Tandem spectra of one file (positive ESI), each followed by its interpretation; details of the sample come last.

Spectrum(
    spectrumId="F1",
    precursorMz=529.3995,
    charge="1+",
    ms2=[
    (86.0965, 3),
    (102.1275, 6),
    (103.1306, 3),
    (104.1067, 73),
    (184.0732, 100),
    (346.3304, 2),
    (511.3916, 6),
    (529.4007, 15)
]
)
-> Level 4: C32H53N2O4+. Observed at 1941 s.
Annotated peaks: m/z 529.4007 C32H53N2O4+ (precursor); m/z 184.0732 C9H12O4+•; m/z 104.1067 C5H14NO+; m/z 102.1275 C6H16N+

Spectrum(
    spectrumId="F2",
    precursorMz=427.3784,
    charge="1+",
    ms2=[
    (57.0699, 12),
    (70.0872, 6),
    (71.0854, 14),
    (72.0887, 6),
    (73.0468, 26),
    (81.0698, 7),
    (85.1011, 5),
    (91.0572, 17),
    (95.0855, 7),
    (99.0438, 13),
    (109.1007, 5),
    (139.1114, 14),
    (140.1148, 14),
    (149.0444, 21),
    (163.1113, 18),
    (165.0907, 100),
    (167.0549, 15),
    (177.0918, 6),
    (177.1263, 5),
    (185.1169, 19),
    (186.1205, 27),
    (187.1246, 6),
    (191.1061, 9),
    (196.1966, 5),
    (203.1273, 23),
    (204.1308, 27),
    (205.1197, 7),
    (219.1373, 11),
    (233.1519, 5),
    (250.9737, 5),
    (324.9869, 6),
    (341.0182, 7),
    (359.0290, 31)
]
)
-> Likely formula C26H50O4 ([M+H]+, ion C26H51O4+). Likely class: Fatty Acyls. Observed at 1939 s.
Annotated peaks: m/z 203.1273 C10H19O4+; m/z 185.1169 C10H17O3+; m/z 177.1263 C12H17O+; m/z 165.0907 C10H13O2+; m/z 163.1113 C11H15O+; m/z 139.1114 C9H15O+; m/z 109.1007 C8H13+; m/z 99.0438 C5H7O2+; m/z 95.0855 C7H11+; m/z 85.1011 C6H13+; m/z 81.0698 C6H9+; m/z 71.0854 C5H11+; m/z 57.0699 C4H9+
Possible structures for C26H50O4 [M+H]+ (probability): Dioctyl sebacate, CCCCCCCCOC(=O)CCCCCCCCC(=O)OCCCCCCCC 0.25; bis (2ethylhexyl) sebacate, CCCCC(CC)COC(=O)CCCCCCCCC(=O)OCC(CC)CCCC 0.22; bis(6-methylheptyl) decanedioate, CC(C)CCCCCOC(=O)CCCCCCCCC(=O)OCCCCCC(C)C 0.04; not listed 0.49

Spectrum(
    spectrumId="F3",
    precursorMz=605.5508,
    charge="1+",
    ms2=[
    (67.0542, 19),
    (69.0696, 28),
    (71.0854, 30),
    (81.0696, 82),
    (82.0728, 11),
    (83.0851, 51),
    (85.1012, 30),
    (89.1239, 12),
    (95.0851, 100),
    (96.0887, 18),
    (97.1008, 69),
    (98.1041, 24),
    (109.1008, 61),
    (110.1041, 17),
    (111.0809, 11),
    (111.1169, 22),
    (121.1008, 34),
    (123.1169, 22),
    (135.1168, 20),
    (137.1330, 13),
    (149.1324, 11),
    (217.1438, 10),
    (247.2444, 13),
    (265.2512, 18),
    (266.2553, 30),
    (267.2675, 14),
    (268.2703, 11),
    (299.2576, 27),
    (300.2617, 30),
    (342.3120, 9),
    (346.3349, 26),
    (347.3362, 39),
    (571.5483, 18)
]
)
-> Ion formula C39H73O4+; adduct and structure open. Likely class: Glycerolipids. Observed at 1947 s.
Annotated peaks: m/z 299.2576 C18H35O3+; m/z 267.2675 C18H35O+; m/z 265.2512 C18H33O+; m/z 217.1438 C11H21O4+; m/z 149.1324 C11H17+; m/z 137.1330 C10H17+; m/z 135.1168 C10H15+; m/z 123.1169 C9H15+; m/z 121.1008 C9H13+; m/z 111.1169 C8H15+; m/z 111.0809 C7H11O+; m/z 109.1008 C8H13+; m/z 97.1008 C7H13+; m/z 95.0851 C7H11+; m/z 85.1012 C6H13+; m/z 83.0851 C6H11+; m/z 81.0696 C6H9+; m/z 71.0854 C5H11+; m/z 69.0696 C5H9+; m/z 67.0542 C5H7+

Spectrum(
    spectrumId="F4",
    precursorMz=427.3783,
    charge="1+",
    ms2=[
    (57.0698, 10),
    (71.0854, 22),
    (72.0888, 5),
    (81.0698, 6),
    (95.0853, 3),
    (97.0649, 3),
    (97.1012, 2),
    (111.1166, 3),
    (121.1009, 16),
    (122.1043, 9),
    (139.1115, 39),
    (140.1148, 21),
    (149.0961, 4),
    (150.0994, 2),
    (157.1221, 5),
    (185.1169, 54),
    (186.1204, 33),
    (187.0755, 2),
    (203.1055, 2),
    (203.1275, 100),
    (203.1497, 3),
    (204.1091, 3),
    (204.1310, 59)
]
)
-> Likely formula C26H50O4 ([M+H]+, ion C26H51O4+). Likely class: Fatty Acyls. Observed at 1937 s.
Annotated peaks: m/z 203.1275 C10H19O4+; m/z 185.1169 C10H17O3+; m/z 157.1221 C9H17O2+; m/z 139.1115 C9H15O+; m/z 121.1009 C9H13+; m/z 81.0698 C6H9+; m/z 71.0854 C5H11+; m/z 57.0698 C4H9+
Possible structures for C26H50O4 [M+H]+ (probability): bis (2ethylhexyl) sebacate, CCCCC(CC)COC(=O)CCCCCCCCC(=O)OCC(CC)CCCC 0.10; Dioctyl sebacate, CCCCCCCCOC(=O)CCCCCCCCC(=O)OCCCCCCCC 0.10; bis(6-methylheptyl) decanedioate, CC(C)CCCCCOC(=O)CCCCCCCCC(=O)OCCCCCC(C)C 0.03; not listed 0.77

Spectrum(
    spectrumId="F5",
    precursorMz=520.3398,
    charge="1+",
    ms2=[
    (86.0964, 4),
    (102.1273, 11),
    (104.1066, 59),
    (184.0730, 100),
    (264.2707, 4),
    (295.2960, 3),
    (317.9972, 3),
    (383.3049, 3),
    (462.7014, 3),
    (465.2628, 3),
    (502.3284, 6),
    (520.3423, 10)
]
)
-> Lipid: LPC 18:2 (C26H50NO7P, [M+H]+). The chain is known only by its carbons and double bonds. Observed at 1946 s.
Annotated peaks: m/z 520.3423 C26H51NO7P+ (precursor); m/z 502.3284 C26H49NO6P+ (H2O lost); m/z 184.0730 C5H15NO4P+; m/z 104.1066 C5H14NO+; m/z 102.1273 C6H16N+

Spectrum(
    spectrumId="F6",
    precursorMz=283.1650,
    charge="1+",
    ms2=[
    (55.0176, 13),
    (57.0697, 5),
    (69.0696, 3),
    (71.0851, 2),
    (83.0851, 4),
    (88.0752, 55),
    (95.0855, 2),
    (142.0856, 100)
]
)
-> Best ion formula, uncertain: C14H23N2O4+. Observed at 1942 s.
Annotated peaks: m/z 142.0856 C7H12NO2+ (C7H11NO2 lost); m/z 88.0752 C4H10NO+ (C10H13NO3 lost); m/z 57.0697 C4H9+; m/z 55.0176 C3H3O+

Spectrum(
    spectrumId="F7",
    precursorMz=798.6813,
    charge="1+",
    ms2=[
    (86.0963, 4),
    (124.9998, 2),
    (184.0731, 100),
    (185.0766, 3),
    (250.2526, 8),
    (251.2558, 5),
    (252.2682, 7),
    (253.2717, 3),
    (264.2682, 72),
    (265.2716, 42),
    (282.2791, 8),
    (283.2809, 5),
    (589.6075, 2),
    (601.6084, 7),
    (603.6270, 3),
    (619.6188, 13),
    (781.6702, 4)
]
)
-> Head-group and chain ions give hexosylceramide: HexCer 18:1;O2/23:0, C47H91NO8, [M+H]+. Observed at 1938 s.
Annotated peaks: m/z 282.2791 C18H36NO+; m/z 264.2682 C18H34N+; m/z 252.2682 C17H34N+; m/z 250.2526 C17H32N+

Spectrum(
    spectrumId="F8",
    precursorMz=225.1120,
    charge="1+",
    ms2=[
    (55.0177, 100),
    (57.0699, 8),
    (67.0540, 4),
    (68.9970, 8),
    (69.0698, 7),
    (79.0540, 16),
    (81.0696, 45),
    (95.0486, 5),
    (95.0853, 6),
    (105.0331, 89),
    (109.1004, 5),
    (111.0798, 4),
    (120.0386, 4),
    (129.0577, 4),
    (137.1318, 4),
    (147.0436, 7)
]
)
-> Ion formula C12H17O4+; adduct and structure open. Observed at 1940 s.
Annotated peaks: m/z 147.0436 C9H7O2+ (C3H10O2 lost); m/z 137.1318 C10H17+ (C2O4 lost); m/z 111.0798 C7H11O+ (C5H6O3 lost); m/z 109.1004 C8H13+ (C4H4O4 lost); m/z 105.0331 C7H5O+ (C5H12O3 lost); m/z 95.0853 C7H11+ (C5H6O4 lost); m/z 95.0486 C6H7O+ (C6H10O3 lost); m/z 81.0696 C6H9+ (C6H8O4 lost); m/z 79.0540 C6H7+ (C6H10O4 lost); m/z 69.0698 C5H9+ (C7H8O4 lost); m/z 68.9970 C3HO2+ (C9H16O2 lost); m/z 67.0540 C5H7+ (C7H10O4 lost); m/z 57.0699 C4H9+ (C8H8O4 lost); m/z 55.0177 C3H3O+ (C9H14O3 lost)

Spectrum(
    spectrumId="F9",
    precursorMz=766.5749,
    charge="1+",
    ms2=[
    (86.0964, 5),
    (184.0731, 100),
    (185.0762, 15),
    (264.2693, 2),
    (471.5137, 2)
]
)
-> ether phosphatidylcholine; PC O-36:5; C44H80NO7P; [M+H]+. Sum composition; the individual chains are not resolved. Observed at 1947 s.
Annotated peaks: m/z 184.0731 C5H15NO4P+; m/z 86.0964 C5H12N+

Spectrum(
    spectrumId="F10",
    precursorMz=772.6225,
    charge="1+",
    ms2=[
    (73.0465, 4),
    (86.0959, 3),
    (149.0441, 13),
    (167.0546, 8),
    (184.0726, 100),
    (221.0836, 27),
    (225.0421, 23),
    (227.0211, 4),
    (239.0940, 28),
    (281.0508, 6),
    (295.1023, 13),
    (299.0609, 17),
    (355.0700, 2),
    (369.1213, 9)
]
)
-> Level 3: PC O-36:2 | C44H86NO7P | [M+H]+. Only the total of carbons and double bonds is known. Observed at 1946 s.
Annotated peaks: m/z 184.0726 C5H15NO4P+

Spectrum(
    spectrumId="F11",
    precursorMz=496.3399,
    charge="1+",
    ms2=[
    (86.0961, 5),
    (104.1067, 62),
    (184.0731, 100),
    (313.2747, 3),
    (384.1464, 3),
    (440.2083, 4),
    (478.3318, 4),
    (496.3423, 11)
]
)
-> LPC 16:0, C24H50NO7P, [M+H]+; lysophosphatidylcholine by its class-specific fragments. Observed at 1943 s.
Annotated peaks: m/z 496.3423 C24H51NO7P+ (precursor); m/z 184.0731 C5H15NO4P+; m/z 104.1067 C5H14NO+; m/z 86.0961 C5H12N+

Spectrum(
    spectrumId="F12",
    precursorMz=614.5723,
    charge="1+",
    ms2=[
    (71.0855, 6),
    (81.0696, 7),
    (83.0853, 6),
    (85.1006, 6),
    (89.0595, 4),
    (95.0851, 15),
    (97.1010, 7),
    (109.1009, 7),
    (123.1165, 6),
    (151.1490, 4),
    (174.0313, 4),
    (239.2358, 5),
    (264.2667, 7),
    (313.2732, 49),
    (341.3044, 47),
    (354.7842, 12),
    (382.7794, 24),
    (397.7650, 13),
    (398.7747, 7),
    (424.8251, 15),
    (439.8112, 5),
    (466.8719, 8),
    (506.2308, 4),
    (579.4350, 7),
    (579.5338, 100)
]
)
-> [M+NH4]+ of DG 16:0_18:0, C37H72O5 (rule-based lipid annotation). Observed at 1943 s.
Annotated peaks: m/z 579.5338 C37H71O4+ (H2O + NH3 lost); m/z 341.3044 C21H41O3+; m/z 313.2732 C19H37O3+; m/z 239.2358 C16H31O+; m/z 123.1165 C9H15+; m/z 109.1009 C8H13+; m/z 97.1010 C7H13+; m/z 95.0851 C7H11+; m/z 85.1006 C6H13+; m/z 83.0853 C6H11+; m/z 81.0696 C6H9+; m/z 71.0855 C5H11+

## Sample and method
Species: Homo sapiens
Mass spectrometer: Orbitrap Eclipse
Run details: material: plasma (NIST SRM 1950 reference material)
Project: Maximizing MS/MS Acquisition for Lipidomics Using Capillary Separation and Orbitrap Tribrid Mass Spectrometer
